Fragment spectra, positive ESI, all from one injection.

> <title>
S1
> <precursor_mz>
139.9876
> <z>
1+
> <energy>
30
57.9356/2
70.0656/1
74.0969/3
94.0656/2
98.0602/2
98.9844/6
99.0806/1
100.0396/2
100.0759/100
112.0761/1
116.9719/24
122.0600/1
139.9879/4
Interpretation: Unassigned. Retention time: 13.1 min.

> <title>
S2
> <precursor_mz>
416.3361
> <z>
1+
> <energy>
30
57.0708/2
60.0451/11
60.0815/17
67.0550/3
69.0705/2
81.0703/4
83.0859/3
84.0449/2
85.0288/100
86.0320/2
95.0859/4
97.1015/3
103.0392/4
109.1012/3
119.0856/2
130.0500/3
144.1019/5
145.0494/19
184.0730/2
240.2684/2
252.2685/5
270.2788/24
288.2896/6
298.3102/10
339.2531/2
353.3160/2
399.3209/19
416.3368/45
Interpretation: acylcarnitine; CAR 16:0;O; C23H45NO5; [M+H]+. The places of the oxygens and of any double bond are not determined. Retention time: 13.1 min.
Fragment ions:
- 416.3368 = precursor
- 298.3102 = C19H40NO+
- 288.2896 = C17H38NO2+
- 270.2788 = C17H36NO+
- 252.2685 = C17H34N+
- 145.0494 = C6H9O4+
- 144.1019 = C7H14NO2+
- 103.0392 = C4H7O3+
- 95.0859 = C7H11+
- 85.0288 = C4H5O2+
- 60.0815 = C3H10N+
- 60.0451 = C2H6NO+

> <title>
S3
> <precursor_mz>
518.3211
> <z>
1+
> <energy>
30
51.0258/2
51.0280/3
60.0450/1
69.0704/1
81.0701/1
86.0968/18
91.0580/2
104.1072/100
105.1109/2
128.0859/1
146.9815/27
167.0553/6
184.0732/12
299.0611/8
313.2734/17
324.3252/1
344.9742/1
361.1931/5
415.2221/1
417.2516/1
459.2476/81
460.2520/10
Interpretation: LPC 16:0, C24H50NO7P, [M+Na]+ (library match). Branching and the place of the chain on the backbone are not determined. Belongs to lysophosphatidylcholine. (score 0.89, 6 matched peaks). Retention time: 13.2 min.
Fragment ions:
- 459.2476 = C21H41NaO7P+ loss of C3H9N
- 415.2221 = C19H37NaO6P+
- 313.2734 = C19H37O3+
- 146.9815 = C2H5NaO4P+
- 104.1072 = C5H14NO+
- 86.0968 = C5H12N+
- 81.0701 = C6H9+

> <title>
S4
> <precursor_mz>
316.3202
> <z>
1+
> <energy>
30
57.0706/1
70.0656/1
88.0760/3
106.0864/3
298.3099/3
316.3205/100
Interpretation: Composition C19H42NO2+; not identified further. (p = 1.00). Retention time: 13.2 min.
Fragment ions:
- 316.3205 = precursor
- 298.3099 = C19H40NO+ loss of H2O
- 57.0706 = C4H9+

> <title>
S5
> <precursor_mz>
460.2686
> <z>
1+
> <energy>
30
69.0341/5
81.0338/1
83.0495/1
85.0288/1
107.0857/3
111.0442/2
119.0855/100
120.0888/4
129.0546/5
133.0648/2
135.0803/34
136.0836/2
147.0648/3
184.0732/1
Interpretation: The ion is best explained as C26H38NO6+. Retention time: 13.2 min.
Fragment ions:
- 135.0803 = C9H11O+
- 129.0546 = C6H9O3+
- 119.0855 = C9H11+
- 69.0341 = C4H5O+

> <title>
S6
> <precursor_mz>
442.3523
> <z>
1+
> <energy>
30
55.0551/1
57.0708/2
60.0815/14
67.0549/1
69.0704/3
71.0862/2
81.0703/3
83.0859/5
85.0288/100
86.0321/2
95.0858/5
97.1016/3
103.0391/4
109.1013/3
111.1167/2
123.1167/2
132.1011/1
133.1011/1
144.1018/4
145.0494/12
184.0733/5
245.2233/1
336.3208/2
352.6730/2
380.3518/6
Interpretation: CAR 18:1;O, C25H47NO5, [M+H]+; acylcarnitine by its class-specific fragments. Retention time: 13.3 min.
Fragment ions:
- 380.3518 = C24H46NO2+ loss of CH2O3
- 145.0494 = C6H9O4+
- 144.1018 = C7H14NO2+
- 95.0858 = C7H11+
- 85.0288 = C4H5O2+
- 83.0859 = C6H11+
- 60.0815 = C3H10N+

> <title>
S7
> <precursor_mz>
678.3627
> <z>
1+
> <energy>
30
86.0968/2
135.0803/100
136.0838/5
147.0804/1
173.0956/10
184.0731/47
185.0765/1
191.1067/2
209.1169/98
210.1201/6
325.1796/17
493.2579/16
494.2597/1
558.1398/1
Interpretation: Not annotated. Retention time: 13.3 min.

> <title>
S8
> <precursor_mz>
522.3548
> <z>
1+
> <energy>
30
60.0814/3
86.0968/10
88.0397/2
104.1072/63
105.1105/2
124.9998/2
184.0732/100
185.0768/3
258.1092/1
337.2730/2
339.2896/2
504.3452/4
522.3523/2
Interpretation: Fragments are those of a lysophosphatidylcholine. Mass fits LPC 18:1, C26H52NO7P, as [M+H]+. Retention time: 13.3 min.
Fragment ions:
- 522.3523 = precursor
- 184.0732 = C5H15NO4P+
- 104.1072 = C5H14NO+
- 86.0968 = C5H12N+

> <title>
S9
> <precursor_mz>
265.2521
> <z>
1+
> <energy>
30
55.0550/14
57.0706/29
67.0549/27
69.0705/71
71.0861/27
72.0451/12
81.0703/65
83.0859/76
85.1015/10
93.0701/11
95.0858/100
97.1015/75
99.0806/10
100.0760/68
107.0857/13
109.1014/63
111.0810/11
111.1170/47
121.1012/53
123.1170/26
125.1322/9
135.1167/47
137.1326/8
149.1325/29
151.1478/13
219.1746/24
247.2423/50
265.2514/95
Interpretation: Unknown. Retention time: 13.4 min.

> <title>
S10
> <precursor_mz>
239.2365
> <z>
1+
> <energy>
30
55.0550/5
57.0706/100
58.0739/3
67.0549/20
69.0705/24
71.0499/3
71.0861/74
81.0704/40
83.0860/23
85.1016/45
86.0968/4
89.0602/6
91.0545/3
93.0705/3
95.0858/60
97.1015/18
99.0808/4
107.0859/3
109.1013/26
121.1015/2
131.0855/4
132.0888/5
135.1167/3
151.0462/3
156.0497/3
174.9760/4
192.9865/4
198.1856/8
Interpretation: Composition C16H31O+; not identified further. Likely class: Fatty Acyls. (p = 1.00). Retention time: 13.4 min.
Fragment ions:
- 109.1013 = C8H13+
- 97.1015 = C7H13+
- 95.0858 = C7H11+
- 85.1016 = C6H13+
- 83.0860 = C6H11+
- 81.0704 = C6H9+
- 71.0861 = C5H11+
- 69.0705 = C5H9+
- 67.0549 = C5H7+
- 57.0706 = C4H9+
- 55.0550 = C4H7+

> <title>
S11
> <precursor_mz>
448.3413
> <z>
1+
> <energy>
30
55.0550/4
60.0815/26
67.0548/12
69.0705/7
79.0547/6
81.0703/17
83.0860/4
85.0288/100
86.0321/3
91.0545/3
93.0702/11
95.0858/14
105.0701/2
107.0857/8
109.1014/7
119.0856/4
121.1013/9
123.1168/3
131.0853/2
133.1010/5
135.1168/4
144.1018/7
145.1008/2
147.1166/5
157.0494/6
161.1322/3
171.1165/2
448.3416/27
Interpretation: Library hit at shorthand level: CAR 20:4 | C27H45NO4 | [M+H]+. The chain is known only by its carbons and double bonds. (acylcarnitine). Retention time: 13.4 min.
Fragment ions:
- 448.3416 = precursor
- 171.1165 = C13H15+
- 161.1322 = C12H17+
- 157.0494 = C7H9O4+
- 147.1166 = C11H15+
- 145.1008 = C11H13+
- 144.1018 = C7H14NO2+
- 135.1168 = C10H15+
- 133.1010 = C10H13+
- 123.1168 = C9H15+
- 121.1013 = C9H13+
- 119.0856 = C9H11+
- 109.1014 = C8H13+
- 107.0857 = C8H11+
- 105.0701 = C8H9+
- 95.0858 = C7H11+
- 93.0702 = C7H9+
- 91.0545 = C7H7+
- 85.0288 = C4H5O2+
- 83.0860 = C6H11+
- 81.0703 = C6H9+
- 79.0547 = C6H7+
- 69.0705 = C5H9+
- 67.0548 = C5H7+
- 60.0815 = C3H10N+
- 55.0550 = C4H7+

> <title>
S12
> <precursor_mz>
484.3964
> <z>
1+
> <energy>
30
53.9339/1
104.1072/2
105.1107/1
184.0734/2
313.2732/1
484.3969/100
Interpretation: Unassigned. Retention time: 13.4 min.

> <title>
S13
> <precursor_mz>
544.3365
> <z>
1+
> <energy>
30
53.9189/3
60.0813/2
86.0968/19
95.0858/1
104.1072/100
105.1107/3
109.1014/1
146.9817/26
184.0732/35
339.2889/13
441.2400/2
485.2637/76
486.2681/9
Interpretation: C26H52NO7P, seen as [M+Na]+: LPC 18:1. Belongs to lysophosphatidylcholine. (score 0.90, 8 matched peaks). Retention time: 13.4 min.
Fragment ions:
- 485.2637 = C23H43NaO7P+ loss of C3H9N
- 441.2400 = C21H39NaO6P+
- 146.9817 = C2H5NaO4P+
- 109.1014 = C8H13+
- 104.1072 = C5H14NO+
- 95.0858 = C7H11+
- 86.0968 = C5H12N+

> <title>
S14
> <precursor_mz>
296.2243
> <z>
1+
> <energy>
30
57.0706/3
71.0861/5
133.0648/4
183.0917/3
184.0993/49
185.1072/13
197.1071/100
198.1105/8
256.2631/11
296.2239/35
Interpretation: Unassigned. Retention time: 13.5 min.

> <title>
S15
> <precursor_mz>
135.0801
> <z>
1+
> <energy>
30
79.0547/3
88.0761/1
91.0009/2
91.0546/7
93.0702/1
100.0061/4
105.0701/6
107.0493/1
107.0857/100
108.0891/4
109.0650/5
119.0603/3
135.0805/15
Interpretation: Composition C9H11O+; not identified further. Likely class: Benzene and substituted derivatives. (p = 1.00). Retention time: 13.6 min.
Fragment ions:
- 135.0805 = precursor
- 109.0650 = C7H9O+ loss of C2H2
- 107.0857 = C8H11+ loss of CO
- 105.0701 = C8H9+ loss of CH2O
- 91.0546 = C7H7+ loss of C2H4O

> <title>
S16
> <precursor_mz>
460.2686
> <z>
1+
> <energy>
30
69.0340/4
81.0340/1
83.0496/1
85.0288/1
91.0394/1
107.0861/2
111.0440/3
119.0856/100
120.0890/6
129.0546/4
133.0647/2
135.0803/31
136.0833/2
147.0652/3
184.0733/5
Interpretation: Level 4: C26H38NO6+. Retention time: 13.7 min.
Fragment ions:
- 135.0803 = C9H11O+
- 129.0546 = C6H9O3+
- 119.0856 = C9H11+
- 69.0340 = C4H5O+

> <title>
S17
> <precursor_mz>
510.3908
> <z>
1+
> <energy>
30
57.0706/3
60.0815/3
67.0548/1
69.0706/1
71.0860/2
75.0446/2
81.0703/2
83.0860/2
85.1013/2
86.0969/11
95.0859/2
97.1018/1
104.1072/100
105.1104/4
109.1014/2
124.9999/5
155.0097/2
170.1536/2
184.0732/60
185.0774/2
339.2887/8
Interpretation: C26H56NO6P, seen as [M+H]+: LPC O-18:0. Branching and the place of the chain on the backbone are not determined. Class: ether lysophosphatidylcholine. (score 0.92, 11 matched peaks). Retention time: 13.7 min.
Fragment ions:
- 184.0732 = C5H15NO4P+
- 124.9999 = C2H6O4P+
- 104.1072 = C5H14NO+
- 86.0969 = C5H12N+
- 85.1013 = C6H13+
- 75.0446 = C3H7O2+
- 71.0860 = C5H11+
- 60.0815 = C3H10N+
- 57.0706 = C4H9+

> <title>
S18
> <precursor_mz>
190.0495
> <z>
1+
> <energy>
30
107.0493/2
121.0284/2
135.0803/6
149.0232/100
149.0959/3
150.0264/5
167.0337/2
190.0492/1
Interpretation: Tentative composition C10H8NO3+. (p = 0.57). Retention time: 13.7 min.
Fragment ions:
- 190.0492 = precursor
- 149.0232 = C8H5O3+ loss of C2H3N

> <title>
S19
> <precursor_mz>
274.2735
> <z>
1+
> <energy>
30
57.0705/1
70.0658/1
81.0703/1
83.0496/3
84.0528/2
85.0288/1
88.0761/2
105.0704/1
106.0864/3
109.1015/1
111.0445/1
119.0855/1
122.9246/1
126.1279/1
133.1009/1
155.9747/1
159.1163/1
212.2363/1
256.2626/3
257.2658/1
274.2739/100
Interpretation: Composition C16H36NO2+; not identified further. Likely class: Fatty Acyls. (p = 1.00). Retention time: 13.8 min.
Fragment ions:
- 274.2739 = precursor
- 109.1015 = C8H13+
- 83.0496 = C5H7O+
- 81.0703 = C6H9+
- 57.0705 = C4H9+

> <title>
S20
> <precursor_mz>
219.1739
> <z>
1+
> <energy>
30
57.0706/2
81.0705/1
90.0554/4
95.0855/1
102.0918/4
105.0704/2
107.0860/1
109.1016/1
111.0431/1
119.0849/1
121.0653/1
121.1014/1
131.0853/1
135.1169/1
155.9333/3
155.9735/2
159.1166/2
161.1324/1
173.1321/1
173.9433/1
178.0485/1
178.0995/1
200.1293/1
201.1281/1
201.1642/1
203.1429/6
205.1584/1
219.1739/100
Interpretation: Composition C15H23O+; not identified further. (p = 0.94). Retention time: 13.8 min.
Fragment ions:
- 219.1739 = precursor
- 205.1584 = C14H21O+ loss of CH2
- 203.1429 = C14H19O+ loss of CH4
- 201.1642 = C15H21+ loss of H2O
- 173.1321 = C13H17+ loss of C2H6O
- 161.1324 = C12H17+ loss of C3H6O
- 159.1166 = C12H15+ loss of C3H8O
- 135.1169 = C10H15+ loss of C5H8O
- 131.0853 = C10H11+ loss of C5H12O
- 121.1014 = C9H13+ loss of C6H10O
- 121.0653 = C8H9O+ loss of C7H14
- 119.0849 = C9H11+
- 109.1016 = C8H13+
- 107.0860 = C8H11+
- 105.0704 = C8H9+
- 95.0855 = C7H11+
- 81.0705 = C6H9+
- 57.0706 = C4H9+

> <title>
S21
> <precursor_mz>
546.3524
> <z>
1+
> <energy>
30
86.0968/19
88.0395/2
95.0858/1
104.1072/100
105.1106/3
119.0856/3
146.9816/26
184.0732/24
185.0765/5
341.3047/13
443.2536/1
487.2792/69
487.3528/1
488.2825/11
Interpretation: C26H54NO7P, seen as [M+Na]+: LPC 18:0. (lysophosphatidylcholine). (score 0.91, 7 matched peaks). Retention time: 13.8 min.
Fragment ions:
- 487.2792 = C23H45NaO7P+ loss of C3H9N
- 341.3047 = C21H41O3+
- 146.9816 = C2H5NaO4P+
- 104.1072 = C5H14NO+
- 86.0968 = C5H12N+

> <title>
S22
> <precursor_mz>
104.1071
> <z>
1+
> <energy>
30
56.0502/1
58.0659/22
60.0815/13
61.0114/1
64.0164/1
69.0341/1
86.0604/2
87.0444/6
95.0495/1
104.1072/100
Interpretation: Choline, C[N+](C)(C)CCO; C5H14NO, [M]+. No standard was run. Likely class: Organonitrogen compounds. (p = 0.94). Retention time: 13.9 min.
Ranked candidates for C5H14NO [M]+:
- Choline, C[N+](C)(C)CCO: 0.94
- other: 0.06
Fragment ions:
- 104.1072 = precursor
- 60.0815 = C3H10N+ protonated trimethylamine
- 58.0659 = C3H8N+ dimethyliminium

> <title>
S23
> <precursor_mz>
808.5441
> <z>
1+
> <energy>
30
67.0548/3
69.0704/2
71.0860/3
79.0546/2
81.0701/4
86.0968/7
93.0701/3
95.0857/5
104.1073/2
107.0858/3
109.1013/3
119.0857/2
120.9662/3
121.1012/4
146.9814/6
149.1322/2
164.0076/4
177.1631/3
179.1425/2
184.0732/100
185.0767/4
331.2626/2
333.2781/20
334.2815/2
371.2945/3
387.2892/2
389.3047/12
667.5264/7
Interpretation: No annotation. Retention time: 13.9 min.

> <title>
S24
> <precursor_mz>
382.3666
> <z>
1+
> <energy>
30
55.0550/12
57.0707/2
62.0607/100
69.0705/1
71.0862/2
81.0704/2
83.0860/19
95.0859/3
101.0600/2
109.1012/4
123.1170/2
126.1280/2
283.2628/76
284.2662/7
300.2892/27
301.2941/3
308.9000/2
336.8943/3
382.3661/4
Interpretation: Fragments are those of a N-acylethanolamine. Mass fits NAE 22:1, C24H47NO2, as [M+H]+. Double-bond position and branching are not determined. Retention time: 13.9 min.
Fragment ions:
- 382.3661 = precursor
- 300.2892 = C18H38NO2+ loss of C6H10
- 283.2628 = C18H35O2+ loss of C6H13N
- 109.1012 = C8H13+
- 83.0860 = C6H11+
- 62.0607 = C2H8NO+
- 55.0550 = C4H7+

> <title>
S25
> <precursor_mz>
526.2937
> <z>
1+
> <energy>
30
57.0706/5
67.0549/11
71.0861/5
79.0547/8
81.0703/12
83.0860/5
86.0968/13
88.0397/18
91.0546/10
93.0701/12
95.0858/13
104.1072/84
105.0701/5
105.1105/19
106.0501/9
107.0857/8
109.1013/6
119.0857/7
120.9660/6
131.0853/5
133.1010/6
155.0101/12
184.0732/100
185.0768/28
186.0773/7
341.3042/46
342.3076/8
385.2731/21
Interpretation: Composition C27H45NO7P+; not identified further. Likely class: Glycerophospholipids. (p = 0.96). Retention time: 14.0 min.
Fragment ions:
- 184.0732 = C5H15NO4P+
- 155.0101 = C3H8O5P+
- 133.1010 = C10H13+
- 131.0853 = C10H11+
- 119.0857 = C9H11+
- 109.1013 = C8H13+
- 107.0857 = C8H11+
- 106.0501 = C3H8NO3+
- 105.0701 = C8H9+
- 104.1072 = C5H14NO+
- 95.0858 = C7H11+
- 93.0701 = C7H9+
- 91.0546 = C7H7+
- 88.0397 = C3H6NO2+
- 86.0968 = C5H12N+
- 83.0860 = C6H11+
- 81.0703 = C6H9+
- 79.0547 = C6H7+
- 71.0861 = C5H11+
- 67.0549 = C5H7+
- 57.0706 = C4H9+

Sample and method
Sample origin: Mus musculus
Acquired on: Thermo Q Exactive Orbitrap
Study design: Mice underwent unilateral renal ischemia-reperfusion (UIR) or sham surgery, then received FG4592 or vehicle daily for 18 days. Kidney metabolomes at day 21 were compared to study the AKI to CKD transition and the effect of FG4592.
Method: positive mode
Material: kidney
Strain: C57BL/6
Treatment: unilateral ischemia-reperfusion (UIR)
Time: day 21 after surgery
Dataset: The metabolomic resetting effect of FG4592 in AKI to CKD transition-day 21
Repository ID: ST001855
